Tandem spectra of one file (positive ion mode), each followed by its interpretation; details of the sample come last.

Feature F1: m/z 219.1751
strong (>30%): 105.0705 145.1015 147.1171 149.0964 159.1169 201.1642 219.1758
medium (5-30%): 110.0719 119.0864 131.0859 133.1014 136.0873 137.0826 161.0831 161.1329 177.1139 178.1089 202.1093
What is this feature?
Ion formula C15H23O+; adduct and structure open. (p = 1.00). Eluted at 660 s.
Fragment ions: m/z 219.1758 C15H23O+ precursor | m/z 201.1642 C15H21+ (H2O lost) | m/z 161.1329 C12H17+ (C3H6O lost) | m/z 159.1169 C12H15+ (C3H8O lost) | m/z 149.0964 C10H13O+ (C5H10 lost) | m/z 147.1171 C11H15+ (C4H8O lost) | m/z 145.1015 C11H13+ (C4H10O lost) | m/z 133.1014 C10H13+ (C5H10O lost) | m/z 131.0859 C10H11+ (C5H12O lost) | m/z 119.0864 C9H11+ | m/z 105.0705 C8H9+

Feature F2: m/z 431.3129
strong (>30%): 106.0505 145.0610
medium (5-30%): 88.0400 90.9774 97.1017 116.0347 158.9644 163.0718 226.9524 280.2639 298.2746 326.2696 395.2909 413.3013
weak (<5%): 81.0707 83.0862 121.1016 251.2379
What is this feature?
C22H43N2O6+; most likely C22H42N2O6 as [M+H]+. No structure assigned. (p = 1.00). Eluted at 365 s.
Chance of each structure for C22H42N2O6 [M+H]+: N-3-hydroxy-13-methyl-hexadecanoyl glycyl-serine, CC(C)CCCCCCCCCCCC(O)CC(=O)NCC(=O)NC(CO)C(=O)O: 30% | CCCCCCCCCCCCCCC(O)CC(=O)NCC(=O)NC(CO)C(=O)O (in silico): 3% | CCCC(C)CCCCCCCCCC(O)CC(=O)NCC(=O)NC(CO)C(=O)O: 3% | other: 64%
Fragment ions: m/z 413.3013 C22H41N2O5+ (H2O lost) | m/z 395.2909 C22H39N2O4+ (2 H2O lost) | m/z 326.2696 C19H36NO3+ | m/z 298.2746 C18H36NO2+ | m/z 280.2639 C18H34NO+ | m/z 251.2379 C17H31O+ | m/z 163.0718 C5H11N2O4+ | m/z 145.0610 C5H9N2O3+ | m/z 116.0347 C4H6NO3+ | m/z 106.0505 C3H8NO3+ | m/z 97.1017 C7H13+ | m/z 88.0400 C3H6NO2+ | m/z 83.0862 C6H11+ | m/z 81.0707 C6H9+

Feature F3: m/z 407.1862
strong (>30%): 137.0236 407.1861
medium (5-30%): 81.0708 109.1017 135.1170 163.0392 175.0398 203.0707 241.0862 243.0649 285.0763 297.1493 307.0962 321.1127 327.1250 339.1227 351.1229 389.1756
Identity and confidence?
Ion formula C25H27O5+; adduct and structure open. (p = 0.98). Eluted at 402 s.
Fragment ions: m/z 407.1861 C25H27O5+ precursor | m/z 389.1756 C25H25O4+ (H2O lost) | m/z 351.1229 C21H19O5+ (C4H8 lost) | m/z 327.1250 C19H19O5+ (C6H8 lost) | m/z 321.1127 C20H17O4+ (C5H10O lost) | m/z 297.1493 C19H21O3+ | m/z 285.0763 C16H13O5+ | m/z 241.0862 C15H13O3+ | m/z 203.0707 C12H11O3+ | m/z 175.0398 C10H7O3+ | m/z 163.0392 C9H7O3+ | m/z 137.0236 C7H5O3+ | m/z 135.1170 C10H15+ | m/z 109.1017 C8H13+ | m/z 81.0708 C6H9+

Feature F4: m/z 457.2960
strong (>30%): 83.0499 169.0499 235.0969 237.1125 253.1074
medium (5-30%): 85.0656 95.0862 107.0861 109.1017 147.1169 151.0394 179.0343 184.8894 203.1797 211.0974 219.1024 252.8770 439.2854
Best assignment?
Ion formula C28H41O5+; adduct and structure open. (p = 0.97). Eluted at 586 s.
Fragment ions: m/z 439.2854 C28H39O4+ (H2O lost) | m/z 253.1074 C13H17O5+ | m/z 237.1125 C13H17O4+ | m/z 235.0969 C13H15O4+ | m/z 219.1024 C13H15O3+ | m/z 211.0974 C11H15O4+ | m/z 203.1797 C15H23+ | m/z 179.0343 C9H7O4+ | m/z 169.0499 C8H9O4+ | m/z 151.0394 C8H7O3+ | m/z 147.1169 C11H15+ | m/z 109.1017 C8H13+ | m/z 107.0861 C8H11+ | m/z 95.0862 C7H11+ | m/z 85.0656 C5H9O+ | m/z 83.0499 C5H7O+

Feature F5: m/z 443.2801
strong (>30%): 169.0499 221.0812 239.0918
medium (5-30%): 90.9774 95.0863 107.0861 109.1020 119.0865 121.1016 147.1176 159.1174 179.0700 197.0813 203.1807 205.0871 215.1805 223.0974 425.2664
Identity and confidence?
Ion formula C27H39O5+; adduct and structure open. (p = 0.97). Eluted at 559 s.
Fragment ions: m/z 239.0918 C12H15O5+ | m/z 223.0974 C12H15O4+ | m/z 221.0812 C12H13O4+ | m/z 215.1805 C16H23+ | m/z 205.0871 C12H13O3+ | m/z 203.1807 C15H23+ | m/z 197.0813 C10H13O4+ | m/z 169.0499 C8H9O4+ | m/z 159.1174 C12H15+ | m/z 147.1176 C11H15+ | m/z 121.1016 C9H13+ | m/z 119.0865 C9H11+ | m/z 109.1020 C8H13+ | m/z 107.0861 C8H11+ | m/z 95.0863 C7H11+

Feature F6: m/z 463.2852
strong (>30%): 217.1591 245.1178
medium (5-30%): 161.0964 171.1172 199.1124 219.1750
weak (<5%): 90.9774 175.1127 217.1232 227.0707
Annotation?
Tentative composition C30H39O4+. (p = 0.76). Eluted at 533 s.
Fragment ions: m/z 245.1178 C15H17O3+ | m/z 219.1750 C15H23O+ | m/z 217.1591 C15H21O+ | m/z 217.1232 C14H17O2+ | m/z 199.1124 C14H15O+ | m/z 175.1127 C12H15O+ | m/z 171.1172 C13H15+ | m/z 161.0964 C11H13O+

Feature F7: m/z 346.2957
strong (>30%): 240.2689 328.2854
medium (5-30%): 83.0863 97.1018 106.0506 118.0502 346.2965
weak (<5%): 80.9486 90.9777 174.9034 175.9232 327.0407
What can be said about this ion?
C19H40NO4+; most likely C19H39NO4 as [M+H]+. No structure assigned. (p = 0.96). Eluted at 377 s.
Fragment ions: m/z 346.2965 C19H40NO4+ precursor | m/z 328.2854 C19H38NO3+ (H2O lost) | m/z 240.2689 C16H34N+ | m/z 118.0502 C4H8NO3+ | m/z 106.0506 C3H8NO3+ | m/z 97.1018 C7H13+ | m/z 83.0863 C6H11+

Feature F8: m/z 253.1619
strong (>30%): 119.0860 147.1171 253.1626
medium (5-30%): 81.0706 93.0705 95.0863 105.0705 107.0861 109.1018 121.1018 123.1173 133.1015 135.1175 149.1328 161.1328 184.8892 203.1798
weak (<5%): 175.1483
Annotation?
Tentative composition C15H25OS+. (p = 0.58). Eluted at 317 s.
Fragment ions: m/z 253.1626 C15H25OS+ precursor | m/z 203.1798 C15H23+ (H2OS lost) | m/z 175.1483 C13H19+ (C2H6OS lost) | m/z 161.1328 C12H17+ (C3H8OS lost) | m/z 149.1328 C11H17+ | m/z 147.1171 C11H15+ | m/z 135.1175 C10H15+ | m/z 133.1015 C10H13+ | m/z 123.1173 C9H15+ | m/z 121.1018 C9H13+ | m/z 119.0860 C9H11+ | m/z 109.1018 C8H13+ | m/z 107.0861 C8H11+ | m/z 105.0705 C8H9+ | m/z 95.0863 C7H11+ | m/z 93.0705 C7H9+ | m/z 81.0706 C6H9+

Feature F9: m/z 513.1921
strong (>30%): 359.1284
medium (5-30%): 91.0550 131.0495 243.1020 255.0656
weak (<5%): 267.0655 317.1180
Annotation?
C31H29O7+; most likely C31H28O7 as [M+H]+. No structure assigned. (p = 0.97). Eluted at 400 s.
Chance of each structure for C31H28O7 [M+H]+: COc1cc(O)c(C(c2ccccc2)c2c(O)c(C)c(O)c3c2OC(c2ccccc2)CC3=O)c(O)c1C: 10% | other: 90%
Fragment ions: m/z 359.1284 C23H19O4+ | m/z 255.0656 C15H11O4+ | m/z 243.1020 C15H15O3+ | m/z 131.0495 C9H7O+ | m/z 91.0550 C7H7+

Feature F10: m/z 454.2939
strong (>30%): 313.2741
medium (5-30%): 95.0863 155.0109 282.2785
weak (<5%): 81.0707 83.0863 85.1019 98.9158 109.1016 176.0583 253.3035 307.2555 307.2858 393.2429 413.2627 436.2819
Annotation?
LPE 16:0, C21H44NO7P, [M+H]+; lysophosphatidylethanolamine by its class-specific fragments. Eluted at 343 s.
Fragment ions: m/z 313.2741 C19H37O3+ | m/z 155.0109 C3H8O5P+ | m/z 95.0863 C7H11+

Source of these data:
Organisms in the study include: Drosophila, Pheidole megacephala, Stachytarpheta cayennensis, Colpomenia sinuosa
Instrument: Q Exactive
Sample: latitude and longitude as deposited: 21.64 N, 158.06 W; extract: methanol-water (7:3); method: C18 reverse phase, positive mode, Q Exactive
Project: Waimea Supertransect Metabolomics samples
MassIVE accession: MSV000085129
